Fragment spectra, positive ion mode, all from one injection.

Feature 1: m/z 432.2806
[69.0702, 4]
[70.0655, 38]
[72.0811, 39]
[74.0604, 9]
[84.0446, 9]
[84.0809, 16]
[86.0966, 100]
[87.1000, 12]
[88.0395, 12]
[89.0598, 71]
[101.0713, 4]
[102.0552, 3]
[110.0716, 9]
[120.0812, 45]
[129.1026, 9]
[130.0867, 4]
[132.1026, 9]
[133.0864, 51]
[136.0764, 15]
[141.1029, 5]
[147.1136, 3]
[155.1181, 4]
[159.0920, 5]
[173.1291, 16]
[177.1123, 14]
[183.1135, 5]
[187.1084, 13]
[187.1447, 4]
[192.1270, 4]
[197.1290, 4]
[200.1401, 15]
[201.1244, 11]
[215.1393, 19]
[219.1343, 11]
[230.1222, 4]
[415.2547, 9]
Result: The ion is C18H42NO10+. Class: Organooxygen compounds. Retention 2.1 min.
Assigned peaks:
415.2547 = C18H39O10+ loss of NH3
177.1123 = C8H17O4+
133.0864 = C6H13O3+
89.0598 = C4H9O2+

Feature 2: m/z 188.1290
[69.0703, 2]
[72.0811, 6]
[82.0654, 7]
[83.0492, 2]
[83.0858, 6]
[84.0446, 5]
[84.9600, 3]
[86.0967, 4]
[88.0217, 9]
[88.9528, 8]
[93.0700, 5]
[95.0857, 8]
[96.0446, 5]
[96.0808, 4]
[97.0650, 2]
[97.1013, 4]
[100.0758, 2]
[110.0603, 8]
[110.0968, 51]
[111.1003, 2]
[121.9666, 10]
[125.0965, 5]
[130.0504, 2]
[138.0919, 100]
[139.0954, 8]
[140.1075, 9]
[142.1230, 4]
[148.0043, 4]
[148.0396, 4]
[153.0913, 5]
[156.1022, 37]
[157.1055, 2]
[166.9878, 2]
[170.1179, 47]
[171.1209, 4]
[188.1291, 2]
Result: Likely formula C9H17NO3 ([M+H]+, ion C9H18NO3+). Retention 2.1 min.
Assigned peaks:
188.1291 = precursor
170.1179 = C9H16NO2+ loss of H2O
156.1022 = C8H14NO2+ loss of CH4O
153.0913 = C9H13O2+ loss of H2O + NH3
140.1075 = C8H14NO+ loss of CH4O2
138.0919 = C8H12NO+ loss of CH6O2
125.0965 = C8H13O+ loss of CH5NO2
110.0968 = C7H12N+ loss of C2H6O3
110.0603 = C6H8NO+ loss of C3H10O2
96.0808 = C6H10N+ loss of C3H8O3
96.0446 = C5H6NO+ loss of C4H12O2
95.0857 = C7H11+ loss of C2H7NO3
93.0700 = C7H9+ loss of C2H9NO3
86.0967 = C5H12N+
84.0446 = C4H6NO+
83.0858 = C6H11+
82.0654 = C5H8N+
72.0811 = C4H10N+

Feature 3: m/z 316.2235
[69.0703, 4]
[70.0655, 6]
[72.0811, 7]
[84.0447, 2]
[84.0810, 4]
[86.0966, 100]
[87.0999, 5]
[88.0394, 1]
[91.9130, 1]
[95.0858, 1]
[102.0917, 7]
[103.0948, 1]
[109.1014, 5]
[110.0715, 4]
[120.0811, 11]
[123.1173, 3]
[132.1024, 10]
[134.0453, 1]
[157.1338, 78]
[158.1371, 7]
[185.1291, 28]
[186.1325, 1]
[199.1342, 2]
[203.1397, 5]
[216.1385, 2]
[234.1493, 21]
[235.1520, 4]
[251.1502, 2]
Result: Likely formula C15H29N3O4 ([M+H]+, ion C15H30N3O4+). Retention 2.2 min.
Assigned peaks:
234.1493 = C14H20NO2+ loss of CH10N2O2
203.1397 = C9H19N2O3+
185.1291 = C9H17N2O2+
157.1338 = C8H17N2O+
132.1024 = C6H14NO2+
120.0811 = C8H10N+
110.0715 = C5H8N3+
109.1014 = C8H13+
102.0917 = C5H12NO+
86.0966 = C5H12N+
84.0810 = C5H10N+
72.0811 = C4H10N+
70.0655 = C4H8N+
Candidates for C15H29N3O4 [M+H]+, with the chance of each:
Ala-Ile-Ile, CCC(C)C(NC(=O)C(NC(=O)C(C)N)C(C)CC)C(=O)O (0.08)
Ala-Ile-Leu, CCC(C)C(NC(=O)C(C)N)C(=O)NC(CC(C)C)C(=O)O (0.06)
Ala-Leu-Ile, CCC(C)C(NC(=O)C(CC(C)C)NC(=O)C(C)N)C(=O)O (0.05)
Ala-Leu-Leu, CC(C)CC(NC(=O)C(CC(C)C)NC(=O)C(C)N)C(=O)O (0.03)
other (0.78)

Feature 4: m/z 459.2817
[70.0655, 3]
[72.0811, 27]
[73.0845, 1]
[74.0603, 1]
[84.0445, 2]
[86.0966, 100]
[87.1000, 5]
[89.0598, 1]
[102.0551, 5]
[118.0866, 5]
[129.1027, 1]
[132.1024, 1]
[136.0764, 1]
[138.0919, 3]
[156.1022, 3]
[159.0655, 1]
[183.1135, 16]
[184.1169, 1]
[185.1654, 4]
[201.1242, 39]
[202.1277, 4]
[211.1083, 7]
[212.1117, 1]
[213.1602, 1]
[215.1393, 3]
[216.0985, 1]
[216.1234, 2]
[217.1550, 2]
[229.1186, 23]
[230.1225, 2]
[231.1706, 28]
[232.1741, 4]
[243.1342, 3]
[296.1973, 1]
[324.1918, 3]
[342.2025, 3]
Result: Likely formula C21H38N4O7 ([M+H]+, ion C21H39N4O7+). Class: Polypeptides. Retention 2.2 min.
Assigned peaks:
231.1706 = C11H23N2O3+
229.1186 = C10H17N2O4+
211.1083 = C10H15N2O3+
201.1242 = C9H17N2O3+
185.1654 = C10H21N2O+
183.1135 = C9H15N2O2+
118.0866 = C5H12NO2+
102.0551 = C4H8NO2+
86.0966 = C5H12N+
72.0811 = C4H10N+
Candidates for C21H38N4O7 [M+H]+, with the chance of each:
CC(C)CC(NC(=O)C(NC(=O)C(N)CCC(=O)O)C(C)C)C(=O)NC(C(=O)O)C(C)C (in silico) (0.16)
other (0.84)

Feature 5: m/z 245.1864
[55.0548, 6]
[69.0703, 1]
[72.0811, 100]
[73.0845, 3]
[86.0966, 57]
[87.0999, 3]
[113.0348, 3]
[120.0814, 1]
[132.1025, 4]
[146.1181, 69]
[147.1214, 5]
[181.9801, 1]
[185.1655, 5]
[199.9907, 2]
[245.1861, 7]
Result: Likely formula C12H24N2O3 ([M+H]+, ion C12H25N2O3+). Class: Carboxylic acids and derivatives. Retention 2.2 min.
Assigned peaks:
245.1861 = precursor
185.1655 = C10H21N2O+ loss of C2H4O2
146.1181 = C7H16NO2+ loss of C5H9NO
86.0966 = C5H12N+
72.0811 = C4H10N+
55.0548 = C4H7+

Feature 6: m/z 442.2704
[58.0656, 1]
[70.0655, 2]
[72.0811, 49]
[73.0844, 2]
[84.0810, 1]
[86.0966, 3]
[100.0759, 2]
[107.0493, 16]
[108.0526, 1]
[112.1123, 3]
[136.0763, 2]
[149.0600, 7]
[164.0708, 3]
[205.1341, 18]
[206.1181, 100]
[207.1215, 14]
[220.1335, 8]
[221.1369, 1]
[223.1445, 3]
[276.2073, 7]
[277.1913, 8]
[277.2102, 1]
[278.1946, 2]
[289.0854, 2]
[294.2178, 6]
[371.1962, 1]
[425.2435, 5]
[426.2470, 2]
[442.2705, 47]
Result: Likely formula C25H35N3O4 ([M+H]+, ion C25H36N3O4+). Retention 2.2 min.
Assigned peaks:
442.2705 = precursor
425.2435 = C25H33N2O4+ loss of NH3
294.2178 = C16H28N3O2+
277.1913 = C16H25N2O2+
276.2073 = C16H26N3O+
220.1335 = C13H18NO2+
206.1181 = C12H16NO2+
205.1341 = C12H17N2O+
149.0600 = C9H9O2+
107.0493 = C7H7O+
72.0811 = C4H10N+
Candidates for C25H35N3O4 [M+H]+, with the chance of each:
NCCCCN(CCCNC(=O)CCc1ccc(O)cc1)C(=O)CCc1ccc(O)cc1 (in silico) (0.17)
O=C(CCc1ccc(O)cc1)NCCCCNCCCNC(=O)CCc1ccc(O)cc1 (in silico) (0.03)
other (0.80)

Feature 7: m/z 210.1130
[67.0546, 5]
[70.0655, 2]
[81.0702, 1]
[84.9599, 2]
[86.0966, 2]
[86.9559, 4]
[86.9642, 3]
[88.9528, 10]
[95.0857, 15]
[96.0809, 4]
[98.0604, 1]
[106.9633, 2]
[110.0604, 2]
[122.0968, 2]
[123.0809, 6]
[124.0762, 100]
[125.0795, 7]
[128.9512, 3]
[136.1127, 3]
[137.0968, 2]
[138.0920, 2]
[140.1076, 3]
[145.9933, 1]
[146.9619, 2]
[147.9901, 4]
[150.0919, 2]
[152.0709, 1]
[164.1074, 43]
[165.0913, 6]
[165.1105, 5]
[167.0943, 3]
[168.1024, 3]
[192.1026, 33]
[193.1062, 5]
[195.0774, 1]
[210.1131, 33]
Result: Likely formula C11H15NO3 ([M+H]+, ion C11H16NO3+). Retention 2.3 min.
Assigned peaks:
210.1131 = precursor
192.1026 = C11H14NO2+ loss of H2O
165.0913 = C10H13O2+ loss of CH3NO
164.1074 = C10H14NO+ loss of CH2O2
124.0762 = C7H10NO+ loss of C4H6O2
123.0809 = C8H11O+ loss of C3H5NO2
95.0857 = C7H11+
67.0546 = C5H7+

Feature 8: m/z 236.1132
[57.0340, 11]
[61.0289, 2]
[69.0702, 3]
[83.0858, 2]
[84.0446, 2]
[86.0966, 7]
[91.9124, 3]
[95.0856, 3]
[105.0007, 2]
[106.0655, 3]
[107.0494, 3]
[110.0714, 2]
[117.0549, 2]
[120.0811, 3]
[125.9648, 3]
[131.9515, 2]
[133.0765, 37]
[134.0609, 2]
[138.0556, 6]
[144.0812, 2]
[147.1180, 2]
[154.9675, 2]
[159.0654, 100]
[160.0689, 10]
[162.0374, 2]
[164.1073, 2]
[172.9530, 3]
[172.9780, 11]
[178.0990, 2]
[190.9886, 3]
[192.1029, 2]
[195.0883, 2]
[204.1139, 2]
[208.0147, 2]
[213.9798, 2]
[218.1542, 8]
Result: The ion is C9H18NO6+. Retention 2.3 min.
Assigned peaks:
159.0654 = C7H11O4+ loss of C2H7NO2
138.0556 = C7H8NO2+ loss of C2H10O4
86.0966 = C5H12N+
57.0340 = C3H5O+
Candidates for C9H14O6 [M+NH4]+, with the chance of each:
triacetin, CC(=O)OCC(COC(C)=O)OC(C)=O (0.30)
other (0.70)

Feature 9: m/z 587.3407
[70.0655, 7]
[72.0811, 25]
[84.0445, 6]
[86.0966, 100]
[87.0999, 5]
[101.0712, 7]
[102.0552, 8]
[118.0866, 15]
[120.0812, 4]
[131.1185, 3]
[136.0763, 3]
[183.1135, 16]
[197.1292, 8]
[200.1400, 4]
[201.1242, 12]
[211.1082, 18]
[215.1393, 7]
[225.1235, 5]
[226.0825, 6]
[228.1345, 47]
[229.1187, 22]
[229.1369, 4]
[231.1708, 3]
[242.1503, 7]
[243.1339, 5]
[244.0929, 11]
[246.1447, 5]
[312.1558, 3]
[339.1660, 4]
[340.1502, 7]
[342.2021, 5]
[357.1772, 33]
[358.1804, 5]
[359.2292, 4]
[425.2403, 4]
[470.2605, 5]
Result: Likely formula C26H46N6O9 ([M+H]+, ion C26H47N6O9+). Class: Polypeptides. Retention 2.3 min.
Assigned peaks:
470.2605 = C21H36N5O7+
357.1772 = C15H25N4O6+
340.1502 = C15H22N3O6+
246.1447 = C10H20N3O4+
244.0929 = C9H14N3O5+
243.1339 = C11H19N2O4+
242.1503 = C11H20N3O3+
229.1187 = C10H17N2O4+
228.1345 = C10H18N3O3+
226.0825 = C9H12N3O4+
225.1235 = C11H17N2O3+
215.1393 = C10H19N2O3+
211.1082 = C10H15N2O3+
201.1242 = C9H17N2O3+
200.1400 = C9H18N3O2+
197.1292 = C10H17N2O2+
183.1135 = C9H15N2O2+
118.0866 = C5H12NO2+
102.0552 = C4H8NO2+
101.0712 = C4H9N2O+
86.0966 = C5H12N+
84.0445 = C4H6NO+
72.0811 = C4H10N+
70.0655 = C4H8N+

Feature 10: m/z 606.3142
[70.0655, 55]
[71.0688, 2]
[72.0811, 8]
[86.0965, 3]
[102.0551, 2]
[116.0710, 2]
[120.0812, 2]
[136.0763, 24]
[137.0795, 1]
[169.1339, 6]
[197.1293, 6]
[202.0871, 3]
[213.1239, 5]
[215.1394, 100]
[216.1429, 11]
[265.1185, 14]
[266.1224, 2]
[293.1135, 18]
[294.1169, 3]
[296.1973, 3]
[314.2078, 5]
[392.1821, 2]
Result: The ion is C29H44N5O9+. Retention 2.3 min.
Assigned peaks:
314.2078 = C15H28N3O4+
293.1135 = C14H17N2O5+
265.1185 = C13H17N2O4+
215.1394 = C10H19N2O3+
213.1239 = C10H17N2O3+
197.1293 = C10H17N2O2+
169.1339 = C9H17N2O+
136.0763 = C8H10NO+
72.0811 = C4H10N+
70.0655 = C4H8N+

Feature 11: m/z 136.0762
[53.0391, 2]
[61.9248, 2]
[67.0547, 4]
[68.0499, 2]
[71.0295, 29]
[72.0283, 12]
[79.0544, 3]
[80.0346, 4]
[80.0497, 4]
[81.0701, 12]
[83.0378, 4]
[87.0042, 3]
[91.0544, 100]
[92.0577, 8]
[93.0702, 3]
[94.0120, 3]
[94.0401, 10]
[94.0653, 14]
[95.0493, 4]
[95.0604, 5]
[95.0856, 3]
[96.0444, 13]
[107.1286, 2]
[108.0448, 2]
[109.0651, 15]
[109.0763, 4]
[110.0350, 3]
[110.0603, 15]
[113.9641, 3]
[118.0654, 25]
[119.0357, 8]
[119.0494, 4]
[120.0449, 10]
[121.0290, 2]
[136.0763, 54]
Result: The ion is C8H10NO+. Retention 2.4 min.
Assigned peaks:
136.0763 = precursor
120.0449 = C7H6NO+ loss of CH4
119.0494 = C8H7O+ loss of NH3
118.0654 = C8H8N+ loss of H2O
110.0603 = C6H8NO+ loss of C2H2
109.0651 = C7H9O+ loss of HCN
96.0444 = C5H6NO+ loss of C3H4
94.0653 = C6H8N+ loss of C2H2O
91.0544 = C7H7+ loss of CH3NO
81.0701 = C6H9+ loss of C2HNO
80.0497 = C5H6N+ loss of C3H4O
67.0547 = C5H7+ loss of C3H3NO

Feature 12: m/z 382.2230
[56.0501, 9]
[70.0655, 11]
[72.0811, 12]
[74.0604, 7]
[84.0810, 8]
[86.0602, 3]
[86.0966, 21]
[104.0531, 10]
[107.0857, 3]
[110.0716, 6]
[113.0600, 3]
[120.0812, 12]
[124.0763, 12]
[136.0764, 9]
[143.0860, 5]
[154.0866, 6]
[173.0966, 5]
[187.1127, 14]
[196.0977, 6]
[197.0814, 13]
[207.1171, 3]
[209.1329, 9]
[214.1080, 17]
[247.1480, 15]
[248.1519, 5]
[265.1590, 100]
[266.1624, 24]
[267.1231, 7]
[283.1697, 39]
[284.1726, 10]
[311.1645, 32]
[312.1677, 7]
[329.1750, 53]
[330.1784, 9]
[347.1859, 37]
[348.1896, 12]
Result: The ion is C20H32NO6+. Retention 2.4 min.
Assigned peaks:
347.1859 = C20H27O5+ loss of H2O + NH3
329.1750 = C20H25O4+ loss of 2 H2O + NH3
311.1645 = C20H23O3+ loss of H9NO3
283.1697 = C19H23O2+ loss of CH9NO4
267.1231 = C14H19O5+
265.1590 = C19H21O+
247.1480 = C19H19+
214.1080 = C10H16NO4+
209.1329 = C16H17+
197.0814 = C10H13O4+
196.0977 = C10H14NO3+
187.1127 = C13H15O+
173.0966 = C12H13O+
154.0866 = C8H12NO2+
143.0860 = C11H11+

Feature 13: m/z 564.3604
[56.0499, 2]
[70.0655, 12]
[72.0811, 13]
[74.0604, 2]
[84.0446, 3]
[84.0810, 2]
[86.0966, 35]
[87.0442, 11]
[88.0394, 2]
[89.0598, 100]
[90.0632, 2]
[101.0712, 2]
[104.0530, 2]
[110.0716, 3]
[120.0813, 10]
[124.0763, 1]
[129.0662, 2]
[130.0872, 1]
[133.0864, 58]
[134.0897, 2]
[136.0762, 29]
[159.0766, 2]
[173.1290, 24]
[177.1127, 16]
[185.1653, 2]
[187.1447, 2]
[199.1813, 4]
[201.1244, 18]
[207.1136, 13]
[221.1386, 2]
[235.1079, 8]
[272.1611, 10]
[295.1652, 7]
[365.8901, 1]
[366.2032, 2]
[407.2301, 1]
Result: The ion is C24H54NO13+. Class: Organooxygen compounds. Retention 2.4 min.
Assigned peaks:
177.1127 = C8H17O4+
133.0864 = C6H13O3+
89.0598 = C4H9O2+
87.0442 = C4H7O2+

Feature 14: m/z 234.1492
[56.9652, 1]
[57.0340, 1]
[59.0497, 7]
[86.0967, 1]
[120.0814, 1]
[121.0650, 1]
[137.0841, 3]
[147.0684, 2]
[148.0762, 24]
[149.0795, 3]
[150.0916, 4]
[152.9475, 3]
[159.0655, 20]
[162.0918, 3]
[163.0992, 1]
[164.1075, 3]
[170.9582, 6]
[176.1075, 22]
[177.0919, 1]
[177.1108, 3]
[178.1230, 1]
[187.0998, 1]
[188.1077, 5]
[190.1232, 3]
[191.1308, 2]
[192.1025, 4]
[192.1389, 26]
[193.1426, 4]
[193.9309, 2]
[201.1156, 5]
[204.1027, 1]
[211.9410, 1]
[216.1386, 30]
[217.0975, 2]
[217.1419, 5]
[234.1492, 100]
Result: The ion is C14H20NO2+. Retention 2.4 min.
Assigned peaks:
234.1492 = precursor
216.1386 = C14H18NO+ loss of H2O
201.1156 = C13H15NO+•
192.1389 = C12H18NO+ loss of C2H2O
192.1025 = C11H14NO2+ loss of C3H6
190.1232 = C12H16NO+ loss of C2H4O
188.1077 = C12H14NO+ loss of C2H6O
176.1075 = C11H14NO+ loss of C3H6O
164.1075 = C10H14NO+ loss of C4H6O
162.0918 = C10H12NO+ loss of C4H8O
150.0916 = C9H12NO+ loss of C5H8O
148.0762 = C9H10NO+ loss of C5H10O
120.0814 = C8H10N+
59.0497 = C3H7O+
57.0340 = C3H5O+

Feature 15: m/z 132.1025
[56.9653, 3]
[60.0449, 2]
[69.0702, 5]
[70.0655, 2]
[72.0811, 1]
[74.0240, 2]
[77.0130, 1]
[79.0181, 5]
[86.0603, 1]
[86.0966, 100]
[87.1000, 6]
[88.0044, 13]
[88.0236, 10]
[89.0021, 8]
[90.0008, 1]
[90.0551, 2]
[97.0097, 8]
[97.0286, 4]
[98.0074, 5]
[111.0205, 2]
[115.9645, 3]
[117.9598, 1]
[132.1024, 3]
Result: The ion is C6H14NO2+. Class: Carboxylic acids and derivatives. May be an in-source fragment. Retention 2.4 min.
Assigned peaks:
132.1024 = precursor
86.0966 = C5H12N+ loss of CH2O2
69.0702 = C5H9+ loss of CH5NO2

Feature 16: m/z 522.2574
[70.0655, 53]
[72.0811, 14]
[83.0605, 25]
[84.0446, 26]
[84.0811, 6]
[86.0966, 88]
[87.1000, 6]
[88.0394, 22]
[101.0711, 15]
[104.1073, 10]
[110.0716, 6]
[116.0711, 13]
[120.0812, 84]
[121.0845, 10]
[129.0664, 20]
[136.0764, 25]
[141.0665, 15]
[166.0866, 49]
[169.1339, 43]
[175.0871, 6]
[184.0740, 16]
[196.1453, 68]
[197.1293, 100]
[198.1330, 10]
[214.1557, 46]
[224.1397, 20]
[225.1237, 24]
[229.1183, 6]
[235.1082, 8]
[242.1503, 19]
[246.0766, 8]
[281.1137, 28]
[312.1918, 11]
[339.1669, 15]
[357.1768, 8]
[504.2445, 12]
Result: Likely formula C24H35N5O8 ([M+H]+, ion C24H36N5O8+). Class: Polypeptides. Retention 2.5 min.
Assigned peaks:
504.2445 = C24H34N5O7+ loss of H2O
357.1768 = C15H25N4O6+
339.1669 = C15H23N4O5+
312.1918 = C15H26N3O4+
281.1137 = C13H17N2O5+
246.0766 = C13H12NO4+
242.1503 = C11H20N3O3+
235.1082 = C12H15N2O3+
229.1183 = C10H17N2O4+
225.1237 = C11H17N2O3+
224.1397 = C11H18N3O2+
214.1557 = C10H20N3O2+
197.1293 = C10H17N2O2+
196.1453 = C10H18N3O+
175.0871 = C10H11N2O+
169.1339 = C9H17N2O+
166.0866 = C9H12NO2+
141.0665 = C6H9N2O2+
136.0764 = C8H10NO+
129.0664 = C5H9N2O2+
120.0812 = C8H10N+
116.0711 = C5H10NO2+
110.0716 = C5H8N3+
104.1073 = C5H14NO+
101.0711 = C4H9N2O+
88.0394 = C3H6NO2+
86.0966 = C5H12N+
84.0811 = C5H10N+
84.0446 = C4H6NO+
83.0605 = C4H7N2+
72.0811 = C4H10N+
70.0655 = C4H8N+
Candidates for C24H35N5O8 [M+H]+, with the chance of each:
CC(C)CC(NC(=O)C(N)CCC(N)=O)C(=O)NC(CC(=O)O)C(=O)NC(Cc1ccccc1)C(=O)O (in silico) (0.15)
CCC(C)C(NC(=O)C(N)CCC(N)=O)C(=O)NC(CC(=O)O)C(=O)NC(Cc1ccccc1)C(=O)O (in silico) (0.05)
other (0.80)

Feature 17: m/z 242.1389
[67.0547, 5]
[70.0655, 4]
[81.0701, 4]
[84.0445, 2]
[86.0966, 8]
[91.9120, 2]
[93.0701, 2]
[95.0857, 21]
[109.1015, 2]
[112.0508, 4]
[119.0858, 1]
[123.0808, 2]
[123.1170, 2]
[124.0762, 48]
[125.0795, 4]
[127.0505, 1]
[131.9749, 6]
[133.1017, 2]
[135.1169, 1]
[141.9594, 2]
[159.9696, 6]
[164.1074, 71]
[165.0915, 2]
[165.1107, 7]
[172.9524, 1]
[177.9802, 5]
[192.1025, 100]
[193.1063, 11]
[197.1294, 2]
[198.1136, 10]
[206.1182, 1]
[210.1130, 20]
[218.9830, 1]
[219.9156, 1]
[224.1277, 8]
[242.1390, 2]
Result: Likely formula C12H19NO4 ([M+H]+, ion C12H20NO4+). Retention 2.5 min.
Assigned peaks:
242.1390 = precursor
224.1277 = C12H18NO3+ loss of H2O
210.1130 = C11H16NO3+ loss of CH4O
198.1136 = C10H16NO3+ loss of C2H4O
192.1025 = C11H14NO2+ loss of CH6O2
164.1074 = C10H14NO+ loss of C2H6O3
124.0762 = C7H10NO+
95.0857 = C7H11+
86.0966 = C5H12N+
81.0701 = C6H9+
70.0655 = C4H8N+
67.0547 = C5H7+

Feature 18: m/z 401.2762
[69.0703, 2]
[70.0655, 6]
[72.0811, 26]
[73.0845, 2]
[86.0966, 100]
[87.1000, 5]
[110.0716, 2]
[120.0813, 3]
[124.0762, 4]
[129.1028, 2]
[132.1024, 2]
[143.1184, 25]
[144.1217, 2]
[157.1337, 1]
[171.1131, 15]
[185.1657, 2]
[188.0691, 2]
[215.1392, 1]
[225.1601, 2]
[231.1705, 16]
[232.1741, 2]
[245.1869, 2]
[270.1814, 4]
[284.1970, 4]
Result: Likely formula C19H36N4O5 ([M+H]+, ion C19H37N4O5+). Retention 2.5 min.
Assigned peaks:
231.1705 = C11H23N2O3+
171.1131 = C8H15N2O2+
143.1184 = C7H15N2O+
86.0966 = C5H12N+
72.0811 = C4H10N+
70.0655 = C4H8N+

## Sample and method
Sample origin: Mus musculus
Instrument: Q-Exactive
Material: feces
Genotype: Apoe knockout
Study: ApoEKO IHC mousegut
